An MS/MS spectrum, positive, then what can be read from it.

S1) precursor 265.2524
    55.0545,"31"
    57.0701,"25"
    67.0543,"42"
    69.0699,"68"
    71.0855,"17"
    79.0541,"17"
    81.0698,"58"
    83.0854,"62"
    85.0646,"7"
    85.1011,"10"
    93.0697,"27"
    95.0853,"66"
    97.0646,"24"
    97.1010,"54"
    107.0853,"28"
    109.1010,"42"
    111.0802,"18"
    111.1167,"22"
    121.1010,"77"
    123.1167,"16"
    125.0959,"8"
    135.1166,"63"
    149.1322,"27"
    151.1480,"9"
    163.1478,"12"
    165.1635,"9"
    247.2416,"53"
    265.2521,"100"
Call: Composition C18H33O+; not identified further. Class: Fatty Acyls. It comes off at 623 s.
Peak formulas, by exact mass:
  55.0545 C4H7+
  57.0701 C4H9+
  67.0543 C5H7+ (loss of C13H26O)
  69.0699 C5H9+ (loss of C13H24O)
  71.0855 C5H11+ (loss of C13H22O)
  79.0541 C6H7+ (loss of C12H26O)
  81.0698 C6H9+ (loss of C12H24O)
  83.0854 C6H11+ (loss of C12H22O)
  85.0646 C5H9O+ (loss of C13H24)
  85.1011 C6H13+ (loss of C12H20O)
  93.0697 C7H9+ (loss of C11H24O)
  95.0853 C7H11+ (loss of C11H22O)
  97.0646 C6H9O+ (loss of C12H24)
  97.1010 C7H13+ (loss of C11H20O)
  107.0853 C8H11+ (loss of C10H22O)
  109.1010 C8H13+ (loss of C10H20O)
  111.0802 C7H11O+ (loss of C11H22)
  111.1167 C8H15+ (loss of C10H18O)
  121.1010 C9H13+ (loss of C9H20O)
  123.1167 C9H15+ (loss of C9H18O)
  125.0959 C8H13O+ (loss of C10H20)
  135.1166 C10H15+ (loss of C8H18O)
  149.1322 C11H17+ (loss of C7H16O)
  151.1480 C11H19+ (loss of C7H14O)
  163.1478 C12H19+ (loss of C6H14O)
  165.1635 C12H21+ (loss of C6H12O)
  247.2416 C18H31+ (loss of H2O)
  265.2521 C18H33O+ (precursor)

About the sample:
Source given for the study: environmental samples
Study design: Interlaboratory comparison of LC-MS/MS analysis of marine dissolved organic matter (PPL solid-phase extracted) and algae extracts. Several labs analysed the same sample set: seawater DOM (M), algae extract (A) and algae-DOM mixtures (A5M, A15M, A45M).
Extract: PPL solid-phase extraction
Method: laboratory 16
Material: algae extract
Dataset: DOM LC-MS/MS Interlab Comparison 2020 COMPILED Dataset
